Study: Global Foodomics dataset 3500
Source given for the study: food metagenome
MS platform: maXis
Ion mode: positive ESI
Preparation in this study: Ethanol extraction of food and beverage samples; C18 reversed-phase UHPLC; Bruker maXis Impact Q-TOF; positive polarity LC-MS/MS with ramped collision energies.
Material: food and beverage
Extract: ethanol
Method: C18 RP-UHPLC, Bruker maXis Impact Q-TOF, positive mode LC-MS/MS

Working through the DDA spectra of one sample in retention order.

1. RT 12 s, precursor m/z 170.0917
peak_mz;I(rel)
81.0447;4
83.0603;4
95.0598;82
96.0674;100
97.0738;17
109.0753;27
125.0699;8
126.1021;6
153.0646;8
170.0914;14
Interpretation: 3-methylhistidine, C7H11N3O2, [M+H]+, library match (level 2). SMILES Cn1cncc1CC(N)C(=O)O. Compound class: Carboxylic acids and derivatives.
Peak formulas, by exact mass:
  81.0447: C4H5N2+ (loss of C3H7NO2)
  83.0603: C4H7N2+ (loss of C3H5NO2)
  95.0598: C5H7N2+ (loss of C2H5NO2)
  109.0753: C6H9N2+ (loss of CH3NO2)
  125.0699: C6H9N2O+ (loss of CH3NO)
  126.1021: C6H12N3+ (loss of CO2)
  153.0646: C7H9N2O2+ (loss of NH3)
  170.0914: C7H12N3O2+ precursor

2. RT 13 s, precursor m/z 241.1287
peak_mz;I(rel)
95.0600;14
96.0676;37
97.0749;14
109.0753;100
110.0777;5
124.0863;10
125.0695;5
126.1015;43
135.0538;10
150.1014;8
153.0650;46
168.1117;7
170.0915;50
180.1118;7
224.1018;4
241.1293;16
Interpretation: C10H16N4O3, seen as [M+H]+. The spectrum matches Anserine, Cn1cncc1CC(NC(=O)CCN)C(=O)O (MSI level 2). Belongs to Peptidomimetics.
Peak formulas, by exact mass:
  95.0600: C5H7N2+
  97.0749: C5H9N2+
  109.0753: C6H9N2+
  124.0863: C6H10N3+
  125.0695: C6H9N2O+
  126.1015: C6H12N3+
  135.0538: C7H7N2O+
  150.1014: C8H12N3+ (loss of C2H5NO3)
  153.0650: C7H9N2O2+ (loss of C3H8N2O)
  168.1117: C8H14N3O+ (loss of C2H3NO2)
  170.0915: C7H12N3O2+ (loss of C3H5NO)
  180.1118: C9H14N3O+ (loss of CH3NO2)
  224.1018: C10H14N3O3+ (loss of NH3)
  241.1293: C10H17N4O3+ precursor

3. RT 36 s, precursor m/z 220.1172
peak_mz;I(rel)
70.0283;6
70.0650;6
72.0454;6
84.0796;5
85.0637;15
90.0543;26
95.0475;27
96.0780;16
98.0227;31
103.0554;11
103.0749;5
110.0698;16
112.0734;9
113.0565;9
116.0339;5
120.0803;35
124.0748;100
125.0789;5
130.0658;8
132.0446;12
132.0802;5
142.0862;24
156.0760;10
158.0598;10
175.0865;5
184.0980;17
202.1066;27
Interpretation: pantothenic acid, CC(C)(CO)C(O)C(=O)NCCC(=O)O; C9H17NO5, [M+H]+. No standard was run. Class: Organooxygen compounds.
Possible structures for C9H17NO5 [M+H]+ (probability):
  pantothenic acid, CC(C)(CO)C(O)C(=O)NCCC(=O)O (92%)
  something else (8%)
Peak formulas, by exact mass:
  70.0283: C3H4NO+
  70.0650: C4H8N+
  84.0796: C5H10N+
  85.0637: C5H9O+
  90.0543: C3H8NO2+
  98.0227: C4H4NO2+
  103.0749: C5H11O2+
  116.0339: C4H6NO3+
  120.0803: C8H10N+
  124.0748: C7H10NO+ (loss of C2H8O4)
  132.0446: C8H6NO+ (loss of CH12O4)
  142.0862: C7H12NO2+ (loss of C2H6O3)
  202.1066: C9H16NO4+ (loss of H2O)

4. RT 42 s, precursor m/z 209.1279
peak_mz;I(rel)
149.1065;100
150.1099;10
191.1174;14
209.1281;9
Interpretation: Ion formula C11H17N2O2+; adduct and structure open.
Peak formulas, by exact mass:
  149.1065: C9H13N2+ (loss of C2H4O2)
  191.1174: C11H15N2O+ (loss of H2O)
  209.1281: C11H17N2O2+ precursor

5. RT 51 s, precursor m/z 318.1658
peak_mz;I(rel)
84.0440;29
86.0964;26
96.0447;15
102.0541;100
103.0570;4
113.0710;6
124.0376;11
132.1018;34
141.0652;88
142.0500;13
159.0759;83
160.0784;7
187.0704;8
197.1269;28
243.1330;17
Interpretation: Likely formula C13H23N3O6 ([M+H]+, ion C13H24N3O6+). Class: Carboxylic acids and derivatives.
Possible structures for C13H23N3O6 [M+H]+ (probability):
  Gly-Glu-Leu, CC(C)CC(NC(=O)C(CCC(=O)O)NC(=O)CN)C(=O)O (12%)
  Gly-Glu-Ile, CCC(C)C(NC(=O)C(CCC(=O)O)NC(=O)CN)C(=O)O (8%)
  something else (80%)
Peak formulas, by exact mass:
  84.0440: C4H6NO+
  86.0964: C5H12N+
  96.0447: C5H6NO+
  102.0541: C4H8NO2+
  113.0710: C5H9N2O+
  132.1018: C6H14NO2+
  141.0652: C6H9N2O2+
  142.0500: C6H8NO3+
  159.0759: C6H11N2O3+
  187.0704: C7H11N2O4+
  197.1269: C10H17N2O2+
  243.1330: C11H19N2O4+ (loss of C2H5NO2)

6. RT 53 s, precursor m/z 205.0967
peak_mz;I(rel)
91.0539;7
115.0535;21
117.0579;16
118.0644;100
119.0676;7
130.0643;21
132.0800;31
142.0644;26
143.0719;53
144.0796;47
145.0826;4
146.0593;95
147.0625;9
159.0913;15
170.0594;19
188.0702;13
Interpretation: C11H12N2O2, seen as [M+H]+. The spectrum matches Tryptophan, NC(Cc1c[nH]c2ccccc12)C(=O)O (MSI level 2). Compound class: Organoheterocyclic compounds / Indoles and derivatives.
Peak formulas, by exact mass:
  91.0539: C7H7+
  115.0535: C9H7+ (loss of C2H6N2O2)
  118.0644: C8H8N+ (loss of C3H5NO2)
  130.0643: C9H8N+ indolylmethyl (quinolinium)
  132.0800: C9H10N+ (loss of C2H3NO2)
  142.0644: C10H8N+ (loss of CH5NO2)
  143.0719: C10H9N+•
  144.0796: C10H10N+ (loss of CH3NO2)
  146.0593: C9H8NO+ (loss of C2H5NO)
  159.0913: C10H11N2+ tryptophan immonium
  170.0594: C11H8NO+ (loss of H2O + NH3)
  188.0702: C11H10NO2+ (loss of NH3)

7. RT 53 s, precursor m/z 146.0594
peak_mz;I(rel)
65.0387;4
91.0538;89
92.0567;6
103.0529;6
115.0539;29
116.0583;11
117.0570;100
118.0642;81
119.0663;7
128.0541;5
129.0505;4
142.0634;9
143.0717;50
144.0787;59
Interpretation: Ion formula C9H8NO+; adduct and structure open. Class: Indoles and derivatives. Possibly formed in the source.
Peak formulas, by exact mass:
  65.0387: C5H5+ (loss of C4H3NO)
  91.0538: C7H7+ (loss of C2HNO)
  103.0529: C8H7+ (loss of HNCO)
  117.0570: C8H7N+•
  118.0642: C8H8N+ (loss of CO)

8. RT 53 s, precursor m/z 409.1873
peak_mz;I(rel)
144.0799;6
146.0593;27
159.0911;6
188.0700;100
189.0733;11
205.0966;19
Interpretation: Ion formula C22H25N4O4+; adduct and structure open. Class: Indoles and derivatives.
Possible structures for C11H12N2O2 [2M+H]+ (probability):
  Tryptophan, NC(Cc1c[nH]c2ccccc12)C(=O)O (30%)
  something else (70%)
Peak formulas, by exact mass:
  144.0799: C10H10N+
  146.0593: C9H8NO+
  159.0911: C10H11N2+
  188.0700: C11H10NO2+
  205.0966: C11H13N2O2+

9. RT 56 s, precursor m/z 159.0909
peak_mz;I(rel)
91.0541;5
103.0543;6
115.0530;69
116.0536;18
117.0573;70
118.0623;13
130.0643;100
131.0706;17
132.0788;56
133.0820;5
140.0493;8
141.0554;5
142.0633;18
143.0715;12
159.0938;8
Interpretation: Likely formula C10H10N2 ([M+H]+, ion C10H11N2+). Class: Indoles and derivatives.
Possible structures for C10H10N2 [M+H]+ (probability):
  1,2,3,4-tetrahydropyrrolo[2,3-b]indole, c1ccc2c3c([nH]c2c1)NCC3 (39%)
  3-(aziridin-2-yl)-1H-indole, c1ccc2c(C3CN3)c[nH]c2c1 (10%)
  2-(1H-indol-3-yl)ethanimine, N=CCc1c[nH]c2ccccc12 (6%)
  something else (45%)
Peak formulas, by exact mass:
  91.0541: C7H7+ (loss of C3H4N2)
  103.0543: C8H7+ (loss of C2H4N2)
  115.0530: C9H7+ (loss of CH4N2)
  117.0573: C8H7N+•
  130.0643: C9H8N+ (loss of CH3N)
  143.0715: C10H9N+•

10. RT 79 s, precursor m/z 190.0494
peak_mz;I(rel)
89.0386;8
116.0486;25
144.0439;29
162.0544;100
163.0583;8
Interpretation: Putatively Kynurenic acid (C10H7NO3, [M+H]+): O=C(O)c1cc(=O)c2ccccc2[nH]1 The isomer 1-oxo-1,2-dihydroisoquinoline-3-carboxylic acid (O=C(O)c1cc2ccccc2c(=O)[nH]1) fits about as well. Belongs to Quinolines and derivatives.
Peak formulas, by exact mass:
  89.0386: C7H5+
  116.0486: C8H6N+ (loss of C2H2O3)
  144.0439: C9H6NO+ (loss of CH2O2)
  162.0544: C9H8NO2+ (loss of CO)

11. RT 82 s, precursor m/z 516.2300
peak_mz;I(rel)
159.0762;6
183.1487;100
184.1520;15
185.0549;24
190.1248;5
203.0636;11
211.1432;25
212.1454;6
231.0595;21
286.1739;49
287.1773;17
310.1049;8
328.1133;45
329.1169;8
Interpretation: No confident match or formula.

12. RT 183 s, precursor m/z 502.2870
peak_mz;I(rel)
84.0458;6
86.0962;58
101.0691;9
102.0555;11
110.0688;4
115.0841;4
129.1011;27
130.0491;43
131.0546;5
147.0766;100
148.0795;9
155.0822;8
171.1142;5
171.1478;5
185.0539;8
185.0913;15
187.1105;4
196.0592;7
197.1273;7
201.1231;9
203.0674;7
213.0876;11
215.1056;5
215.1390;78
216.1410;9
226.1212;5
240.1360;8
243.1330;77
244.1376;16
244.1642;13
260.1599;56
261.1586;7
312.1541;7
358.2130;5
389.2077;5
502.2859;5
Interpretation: Ion formula C22H40N5O8+; adduct and structure open.
Peak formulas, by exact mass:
  86.0962: C5H12N+
  102.0555: C4H8NO2+
  129.1011: C6H13N2O+
  130.0491: C5H8NO3+
  147.0766: C5H11N2O3+
  171.1478: C9H19N2O+
  185.0913: C8H13N2O3+
  187.1105: C13H15O+
  196.0592: C9H10NO4+
  197.1273: C10H17N2O2+
  201.1231: C9H17N2O3+
  215.1056: C14H15O2+
  215.1390: C10H19N2O3+
  226.1212: C15H16NO+
  243.1330: C11H19N2O4+
  244.1642: C11H22N3O3+
  260.1599: C11H22N3O4+
  261.1586: C15H21N2O2+
  312.1541: C14H22N3O5+
  502.2859: C22H40N5O8+ precursor

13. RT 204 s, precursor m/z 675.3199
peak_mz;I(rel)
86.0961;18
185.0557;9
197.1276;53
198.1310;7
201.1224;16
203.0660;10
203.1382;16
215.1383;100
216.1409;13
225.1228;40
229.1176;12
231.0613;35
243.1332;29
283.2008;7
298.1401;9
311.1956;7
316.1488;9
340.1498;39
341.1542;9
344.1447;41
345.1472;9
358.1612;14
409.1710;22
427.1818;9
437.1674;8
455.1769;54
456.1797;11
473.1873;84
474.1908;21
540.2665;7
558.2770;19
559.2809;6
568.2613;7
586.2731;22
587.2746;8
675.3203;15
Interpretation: Likely formula C28H46N6O13 ([M+H]+, ion C28H47N6O13+).
Peak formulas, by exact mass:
  86.0961: C5H12N+
  197.1276: C10H17N2O2+
  201.1224: C9H17N2O3+
  203.1382: C9H19N2O3+
  215.1383: C10H19N2O3+
  225.1228: C11H17N2O3+
  229.1176: C10H17N2O4+
  243.1332: C11H19N2O4+
  283.2008: C15H27N2O3+
  316.1488: C13H22N3O6+
  340.1498: C15H22N3O6+
  344.1447: C14H22N3O7+
  409.1710: C18H25N4O7+
  427.1818: C18H27N4O8+
  675.3203: C28H47N6O13+ precursor

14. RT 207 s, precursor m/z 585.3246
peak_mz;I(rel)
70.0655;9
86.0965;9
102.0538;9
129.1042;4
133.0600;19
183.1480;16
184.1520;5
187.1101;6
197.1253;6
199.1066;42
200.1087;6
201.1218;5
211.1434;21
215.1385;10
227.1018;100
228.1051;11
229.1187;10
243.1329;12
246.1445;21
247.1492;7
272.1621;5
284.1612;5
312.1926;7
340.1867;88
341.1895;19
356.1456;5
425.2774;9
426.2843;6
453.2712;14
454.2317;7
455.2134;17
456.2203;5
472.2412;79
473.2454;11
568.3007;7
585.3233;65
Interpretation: Likely formula C26H44N6O9 ([M+H]+, ion C26H45N6O9+).
Possible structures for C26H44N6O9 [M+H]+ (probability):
  CCC(C)C(N)C(=O)N1CCCC1C(=O)NC(CCC(=O)O)C(=O)NC(C(=O)NC(CC(N)=O)C(=O)O)C(C)CC (in silico) (11%)
  CCC(C)C(N)C(=O)N1CCCC1C(=O)NC(CCC(=O)O)C(=O)NC(CC(C)C)C(=O)NC(CC(N)=O)C(=O)O (in silico) (4%)
  something else (85%)
Peak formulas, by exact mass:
  70.0655: C4H8N+
  86.0965: C5H12N+
  102.0538: C4H8NO2+
  133.0600: C4H9N2O3+
  183.1480: C10H19N2O+
  199.1066: C9H15N2O3+
  201.1218: C9H17N2O3+
  211.1434: C11H19N2O2+
  215.1385: C10H19N2O3+
  227.1018: C10H15N2O4+
  229.1187: C11H13N6+
  243.1329: C11H19N2O4+
  246.1445: C10H20N3O4+
  454.2317: C25H32N3O5+
  472.2412: C25H34N3O6+
  585.3233: C26H45N6O9+ precursor

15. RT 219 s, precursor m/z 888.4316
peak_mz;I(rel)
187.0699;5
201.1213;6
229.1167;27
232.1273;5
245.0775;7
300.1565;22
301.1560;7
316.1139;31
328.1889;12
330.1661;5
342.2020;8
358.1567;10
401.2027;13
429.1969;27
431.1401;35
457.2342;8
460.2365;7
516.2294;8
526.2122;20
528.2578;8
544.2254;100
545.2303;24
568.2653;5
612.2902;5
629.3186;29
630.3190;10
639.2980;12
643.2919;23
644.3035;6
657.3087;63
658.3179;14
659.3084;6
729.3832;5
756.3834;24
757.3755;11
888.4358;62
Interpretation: No annotation.

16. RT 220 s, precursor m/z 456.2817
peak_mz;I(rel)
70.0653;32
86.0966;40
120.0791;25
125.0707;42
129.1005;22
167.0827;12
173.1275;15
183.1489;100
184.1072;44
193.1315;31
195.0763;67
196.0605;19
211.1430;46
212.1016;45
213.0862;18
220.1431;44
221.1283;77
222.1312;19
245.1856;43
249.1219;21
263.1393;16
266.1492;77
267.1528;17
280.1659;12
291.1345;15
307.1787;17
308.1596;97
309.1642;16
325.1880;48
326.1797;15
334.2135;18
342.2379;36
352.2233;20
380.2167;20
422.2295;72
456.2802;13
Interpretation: Likely formula C21H37N5O6 ([M+H]+, ion C21H38N5O6+).
Possible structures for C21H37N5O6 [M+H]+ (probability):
  CC(C)CC(NC(=O)C(CC(C)C)NC(=O)C1CCCN1C(=O)C(N)CC(N)=O)C(=O)O (in silico) (6%)
  CCC(C)C(NC(=O)C(CC(C)C)NC(=O)C1CCCN1C(=O)C(N)CC(N)=O)C(=O)O (in silico) (4%)
  CCC(C)C(NC(=O)C1CCCN1C(=O)C(N)CC(N)=O)C(=O)NC(CC(C)C)C(=O)O (in silico) (3%)
  something else (87%)
Peak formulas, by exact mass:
  70.0653: C4H8N+
  86.0966: C5H12N+
  125.0707: C6H9N2O+
  173.1275: C8H17N2O2+
  183.1489: C10H19N2O+
  184.1072: C8H14N3O2+
  193.1315: C9H15N5+•
  195.0763: C9H11N2O3+
  211.1430: C11H19N2O2+
  212.1016: C9H14N3O3+
  213.0862: C9H13N2O4+
  220.1431: C12H18N3O+
  221.1283: C12H17N2O2+
  245.1856: C12H25N2O3+
  249.1219: C13H17N2O3+
  266.1492: C13H20N3O3+
  280.1659: C16H24O4+•
  307.1787: C20H23N2O+
  308.1596: C15H22N3O4+
  326.1797: C14H24N5O4+
  342.2379: C17H32N3O4+
  380.2167: C19H30N3O5+ (loss of C2H8N2O)
  456.2802: C21H38N5O6+ precursor

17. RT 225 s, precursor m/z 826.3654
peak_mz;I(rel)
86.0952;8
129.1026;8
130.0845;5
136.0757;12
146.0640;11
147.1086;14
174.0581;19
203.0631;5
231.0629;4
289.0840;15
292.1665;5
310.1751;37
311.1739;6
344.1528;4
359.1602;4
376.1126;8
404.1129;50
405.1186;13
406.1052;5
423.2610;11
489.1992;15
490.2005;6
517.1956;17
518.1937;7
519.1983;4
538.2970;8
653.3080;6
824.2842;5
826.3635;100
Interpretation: No annotation.

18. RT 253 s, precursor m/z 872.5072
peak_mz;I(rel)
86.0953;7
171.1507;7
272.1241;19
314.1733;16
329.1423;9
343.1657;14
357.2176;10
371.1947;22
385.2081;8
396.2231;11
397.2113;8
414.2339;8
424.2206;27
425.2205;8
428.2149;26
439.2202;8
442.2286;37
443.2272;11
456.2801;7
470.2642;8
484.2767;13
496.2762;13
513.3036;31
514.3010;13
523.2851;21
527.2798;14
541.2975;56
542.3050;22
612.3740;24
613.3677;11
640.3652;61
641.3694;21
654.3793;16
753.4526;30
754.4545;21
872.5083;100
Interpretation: No annotation.
